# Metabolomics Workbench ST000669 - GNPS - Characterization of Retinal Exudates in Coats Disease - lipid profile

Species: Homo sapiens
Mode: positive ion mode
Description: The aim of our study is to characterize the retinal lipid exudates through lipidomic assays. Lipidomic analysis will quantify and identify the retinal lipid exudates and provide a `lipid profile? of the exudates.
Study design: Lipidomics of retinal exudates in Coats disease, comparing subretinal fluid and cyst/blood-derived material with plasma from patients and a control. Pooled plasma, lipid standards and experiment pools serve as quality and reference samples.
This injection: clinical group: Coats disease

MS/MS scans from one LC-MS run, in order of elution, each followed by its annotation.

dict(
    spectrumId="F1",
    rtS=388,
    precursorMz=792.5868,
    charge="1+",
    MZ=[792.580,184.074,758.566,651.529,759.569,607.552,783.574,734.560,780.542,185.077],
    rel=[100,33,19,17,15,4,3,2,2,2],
    annotation=["","C5H15NO4P+","","","","","","","",""]
)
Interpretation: [M+H]+ of PC O-38:6, C46H82NO7P (rule-based lipid annotation). Only the total of carbons and double bonds is known.

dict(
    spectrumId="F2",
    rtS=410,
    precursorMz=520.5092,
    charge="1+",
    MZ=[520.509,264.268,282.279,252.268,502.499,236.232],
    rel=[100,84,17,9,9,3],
    annotation=["C34H66NO2+ precursor","C18H34N+","C18H36NO+","C17H34N+","C34H64NO+",""]
)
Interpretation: The ion is C34H66NO2+. (p = 1.00)

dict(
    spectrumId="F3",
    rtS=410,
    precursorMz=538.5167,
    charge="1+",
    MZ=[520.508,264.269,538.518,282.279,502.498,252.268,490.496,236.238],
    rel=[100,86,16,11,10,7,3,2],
    annotation=["C34H66NO2+","C18H34N+","C34H68NO3+ precursor","C18H36NO+","C34H64NO+","C17H34N+","",""]
)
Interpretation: Cer 18:1;O2/16:0, C34H67NO3, [M+H]+; ceramide by its class-specific fragments. Double-bond positions are not determined.

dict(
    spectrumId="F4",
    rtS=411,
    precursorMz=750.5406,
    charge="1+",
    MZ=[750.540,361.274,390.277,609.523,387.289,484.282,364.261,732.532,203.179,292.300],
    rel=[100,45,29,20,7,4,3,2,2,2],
    annotation=["C43H77NO7P+ precursor","C23H37O3+","","","C25H39O3+","C25H43NO6P+","","C43H75NO6P+","C15H23+","C20H38N+"]
)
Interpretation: C43H77NO7P+; most likely C43H76NO7P as [M+H]+. No structure assigned. (p = 0.99)

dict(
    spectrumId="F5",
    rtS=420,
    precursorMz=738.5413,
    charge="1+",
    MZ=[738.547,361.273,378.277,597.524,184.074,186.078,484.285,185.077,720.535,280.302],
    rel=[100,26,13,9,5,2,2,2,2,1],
    annotation=["C42H77NO7P+ precursor","C23H37O3+","","C40H69O3+","C5H15NO4P+","","C25H43NO6P+","","C42H75NO6P+","C19H38N+"]
)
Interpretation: The ion is C42H77NO7P+. (p = 1.00)

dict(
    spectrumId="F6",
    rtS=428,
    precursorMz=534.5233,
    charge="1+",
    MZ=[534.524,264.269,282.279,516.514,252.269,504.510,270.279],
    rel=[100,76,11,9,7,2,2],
    annotation=["C35H68NO2+ precursor","C18H34N+","C18H36NO+","C35H66NO+","C17H34N+","",""]
)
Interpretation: The ion is C35H68NO2+. (p = 1.00)

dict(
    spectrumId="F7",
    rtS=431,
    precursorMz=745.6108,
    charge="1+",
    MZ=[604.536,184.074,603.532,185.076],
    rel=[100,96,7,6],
    annotation=["","C5H15NO4P+","",""]
)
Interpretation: C42H86N2O6P+; most likely C42H85N2O6P as [M+H]+. No structure assigned. (p = 0.95)

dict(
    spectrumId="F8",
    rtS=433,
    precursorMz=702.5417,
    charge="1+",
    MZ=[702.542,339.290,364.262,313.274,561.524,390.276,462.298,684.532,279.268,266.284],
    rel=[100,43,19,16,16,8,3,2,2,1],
    annotation=["C39H77NO7P+ precursor","C21H39O3+","","C19H37O3+","C37H69O3+","C20H41NO4P+","C23H45NO6P+","C39H75NO6P+","C19H35O+",""]
)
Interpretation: C39H77NO7P+; most likely C39H76NO7P as [M+H]+. No structure assigned. (p = 1.00)

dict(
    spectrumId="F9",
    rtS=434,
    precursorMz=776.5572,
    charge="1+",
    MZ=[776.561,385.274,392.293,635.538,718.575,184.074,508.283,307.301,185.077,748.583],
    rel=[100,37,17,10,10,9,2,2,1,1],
    annotation=["C45H79NO7P+ precursor","","","","","C5H15NO4P+","C27H43NO6P+","C21H39O+","",""]
)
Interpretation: The ion is C45H79NO7P+. (p = 1.00)

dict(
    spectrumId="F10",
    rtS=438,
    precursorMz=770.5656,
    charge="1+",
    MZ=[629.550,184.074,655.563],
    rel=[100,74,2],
    annotation=["C41H73O4+","C5H15NO4P+",""]
)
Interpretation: The ion is C43H81NO8P+. (p = 1.00)

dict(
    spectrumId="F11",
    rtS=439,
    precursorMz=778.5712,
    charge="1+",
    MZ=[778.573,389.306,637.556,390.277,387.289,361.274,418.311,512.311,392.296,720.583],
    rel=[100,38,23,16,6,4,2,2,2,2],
    annotation=["C45H81NO7P+ precursor","C25H41O3+","C43H73O3+","","C25H39O3+","C23H37O3+","","C27H47NO6P+","",""]
)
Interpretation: C45H81NO7P+; most likely C45H80NO7P as [M+H]+. No structure assigned. (p = 0.99)

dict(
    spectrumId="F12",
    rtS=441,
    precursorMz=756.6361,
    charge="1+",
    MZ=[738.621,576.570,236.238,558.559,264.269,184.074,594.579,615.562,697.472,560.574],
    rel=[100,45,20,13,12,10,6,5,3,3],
    annotation=["C44H84NO7+","C38H74NO2+","C16H30N+","C38H72NO+","C18H34N+","","C38H76NO3+","C37H75O6+","",""]
)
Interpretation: C44H86NO8+; most likely C44H85NO8 as [M+H]+. No structure assigned. (p = 0.99)

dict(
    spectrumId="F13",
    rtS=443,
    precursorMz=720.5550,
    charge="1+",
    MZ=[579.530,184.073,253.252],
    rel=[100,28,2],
    annotation=["","C5H15NO4P+",""]
)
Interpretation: The ion is C39H79NO8P+. (p = 1.00)

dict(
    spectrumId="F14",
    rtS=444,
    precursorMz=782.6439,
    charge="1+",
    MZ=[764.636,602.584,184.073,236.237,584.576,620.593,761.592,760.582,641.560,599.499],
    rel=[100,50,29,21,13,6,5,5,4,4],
    annotation=["C46H86NO7+","C40H76NO2+","","C16H30N+","C40H74NO+","C40H78NO3+","","","",""]
)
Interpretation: C46H88NO8+; most likely C46H87NO8 as [M+H]+. No structure assigned. (p = 0.97)

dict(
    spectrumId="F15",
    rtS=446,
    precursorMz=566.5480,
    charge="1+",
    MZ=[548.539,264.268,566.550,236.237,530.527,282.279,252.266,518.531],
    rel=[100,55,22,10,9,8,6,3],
    annotation=["C36H70NO2+","C18H34N+","C36H72NO3+ precursor","C16H30N+","C36H68NO+","C18H36NO+","C17H34N+",""]
)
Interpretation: ceramide; Cer 18:1;O2/18:0; C36H71NO3; [M+H]+. Double-bond positions are not determined.

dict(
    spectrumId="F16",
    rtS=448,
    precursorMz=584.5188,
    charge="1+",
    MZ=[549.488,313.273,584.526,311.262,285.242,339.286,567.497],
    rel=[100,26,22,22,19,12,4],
    annotation=["C35H65O4+","C19H37O3+","C35H70NO5+ precursor","","C17H33O3+","","C35H67O5+"]
)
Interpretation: The ion is C35H70NO5+. (p = 1.00)

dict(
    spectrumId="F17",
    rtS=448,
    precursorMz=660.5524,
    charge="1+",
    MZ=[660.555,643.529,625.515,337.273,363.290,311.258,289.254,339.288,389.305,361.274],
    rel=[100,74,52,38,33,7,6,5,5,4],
    annotation=["C41H74NO5+ precursor","C41H71O5+","C41H69O4+","C21H37O3+","C23H39O3+","C19H35O3+","C20H33O+","C21H39O3+","C25H41O3+","C23H37O3+"]
)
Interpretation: diacylglycerol; DG 18:2_20:3; C41H70O5; [M+NH4]+.

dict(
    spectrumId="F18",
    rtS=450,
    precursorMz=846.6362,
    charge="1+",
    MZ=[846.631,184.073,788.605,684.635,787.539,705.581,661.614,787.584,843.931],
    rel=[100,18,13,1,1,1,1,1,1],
    annotation=["C50H89NO7P+ precursor","C5H15NO4P+","","","","","C43H81O4+","",""]
)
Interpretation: ether phosphatidylcholine; PC O-42:7; C50H88NO7P; [M+H]+. Sum composition; the individual chains are not resolved.

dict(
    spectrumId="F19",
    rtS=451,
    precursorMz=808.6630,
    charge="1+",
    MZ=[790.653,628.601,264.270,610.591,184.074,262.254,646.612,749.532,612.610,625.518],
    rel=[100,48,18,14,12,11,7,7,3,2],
    annotation=["C48H88NO7+","C42H78NO2+","C18H34N+","C42H76NO+","","C18H32N+","C42H80NO3+","","",""]
)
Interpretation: C48H90NO8+; most likely C48H89NO8 as [M+H]+. No structure assigned. (p = 0.99)

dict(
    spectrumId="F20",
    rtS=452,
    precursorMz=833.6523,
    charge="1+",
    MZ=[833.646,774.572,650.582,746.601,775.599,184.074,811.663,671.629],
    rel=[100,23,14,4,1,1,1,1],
    annotation=["C47H91N2NaO6P+ precursor","C44H82NNaO6P+","","","C45H85NaO6P+","","",""]
)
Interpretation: [M+Na]+ of SM 42:3;O2, C47H91N2O6P. (p = 0.95)

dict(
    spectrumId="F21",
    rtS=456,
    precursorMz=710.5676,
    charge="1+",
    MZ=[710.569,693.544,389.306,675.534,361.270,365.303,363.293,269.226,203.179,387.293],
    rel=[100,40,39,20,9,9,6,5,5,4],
    annotation=["C45H76NO5+ precursor","C45H73O5+","C25H41O3+","C45H71O4+","","C23H41O3+","","C20H29+","C15H23+",""]
)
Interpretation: [M+NH4]+ of DG 42:8, C45H72O5 (rule-based lipid annotation).

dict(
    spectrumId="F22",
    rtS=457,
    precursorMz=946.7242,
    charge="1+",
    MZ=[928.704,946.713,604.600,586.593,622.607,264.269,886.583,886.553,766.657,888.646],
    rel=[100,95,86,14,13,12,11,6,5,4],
    annotation=["C52H98NO12+","C52H100NO13+ precursor","C40H78NO2+","C40H76NO+","","C18H34N+","","","C46H88NO7+","C48H90NO13+"]
)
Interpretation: C52H100NO13+; most likely C52H99NO13 as [M+H]+. No structure assigned. Class: Sphingolipids. (p = 1.00)

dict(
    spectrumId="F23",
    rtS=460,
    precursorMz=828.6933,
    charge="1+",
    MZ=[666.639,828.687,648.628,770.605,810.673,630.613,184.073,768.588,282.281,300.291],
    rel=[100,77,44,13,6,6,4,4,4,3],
    annotation=["C42H84NO4+","C48H94NO9+ precursor","C42H82NO3+","","","","","","",""]
)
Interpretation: C48H94NO9+; most likely C48H93NO9 as [M+H]+. No structure assigned. Class: Sphingolipids. (p = 0.96)

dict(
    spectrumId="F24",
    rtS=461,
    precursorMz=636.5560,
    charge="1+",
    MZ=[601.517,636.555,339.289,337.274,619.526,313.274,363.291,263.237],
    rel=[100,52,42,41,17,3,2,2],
    annotation=["C39H69O4+","C39H74NO5+ precursor","C21H39O3+","C21H37O3+","C39H71O5+","","",""]
)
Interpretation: DG 18:1_18:2, C39H70O5, [M+NH4]+; diacylglycerol by its class-specific fragments. Chain lengths come from the fragments; sn-positions and double-bond positions are open.

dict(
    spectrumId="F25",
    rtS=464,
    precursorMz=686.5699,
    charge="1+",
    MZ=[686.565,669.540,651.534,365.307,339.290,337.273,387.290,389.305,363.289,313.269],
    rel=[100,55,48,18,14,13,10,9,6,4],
    annotation=["C43H76NO5+ precursor","C43H73O5+","C43H71O4+","C23H41O3+","C21H39O3+","C21H37O3+","C25H39O3+","C25H41O3+","C23H39O3+",""]
)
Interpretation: Lipid: DG 40:6 (C43H72O5, [M+NH4]+). Sum composition; the individual chains are not resolved.

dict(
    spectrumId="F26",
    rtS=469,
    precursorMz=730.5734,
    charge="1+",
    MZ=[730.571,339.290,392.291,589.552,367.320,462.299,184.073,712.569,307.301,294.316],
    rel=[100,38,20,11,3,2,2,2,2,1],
    annotation=["C41H81NO7P+ precursor","C21H39O3+","C20H43NO4P+","C39H73O3+","C23H43O3+","C23H45NO6P+","C5H15NO4P+","C41H79NO6P+","C21H39O+",""]
)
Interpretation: The ion is C41H81NO7P+. (p = 1.00)

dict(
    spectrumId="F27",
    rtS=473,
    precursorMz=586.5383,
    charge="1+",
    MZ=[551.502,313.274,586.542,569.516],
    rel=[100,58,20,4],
    annotation=["C35H67O4+","C19H37O3+","C35H72NO5+ precursor","C35H69O5+"]
)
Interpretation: diacylglycerol; DG 16:0_16:0; C35H68O5; [M+NH4]+.

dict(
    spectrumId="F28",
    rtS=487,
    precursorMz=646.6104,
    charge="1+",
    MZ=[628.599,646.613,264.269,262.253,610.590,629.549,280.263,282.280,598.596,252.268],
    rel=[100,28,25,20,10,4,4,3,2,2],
    annotation=["C42H78NO2+","C42H80NO3+ precursor","C18H34N+","C18H32N+","C42H76NO+","","","","",""]
)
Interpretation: C42H80NO3+; most likely C42H79NO3 as [M+H]+. No structure assigned. Class: Sphingolipids. (p = 0.99)

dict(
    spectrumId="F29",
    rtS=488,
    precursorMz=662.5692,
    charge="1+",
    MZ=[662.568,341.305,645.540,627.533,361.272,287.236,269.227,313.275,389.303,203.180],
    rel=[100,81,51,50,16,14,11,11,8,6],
    annotation=["C41H76NO5+ precursor","C21H41O3+","","C41H71O4+","C23H37O3+","C20H31O+","C20H29+","C19H37O3+","C25H41O3+","C15H23+"]
)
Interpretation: DG 38:4, C41H72O5, [M+NH4]+; diacylglycerol by its class-specific fragments.

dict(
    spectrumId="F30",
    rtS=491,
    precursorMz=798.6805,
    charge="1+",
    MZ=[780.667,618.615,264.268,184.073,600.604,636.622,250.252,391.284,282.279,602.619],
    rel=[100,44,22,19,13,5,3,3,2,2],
    annotation=["C47H90NO7+","C41H80NO2+","C18H34N+","","C41H78NO+","","","","",""]
)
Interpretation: C47H92NO8+; most likely C47H91NO8 as [M+H]+. No structure assigned. (p = 1.00)
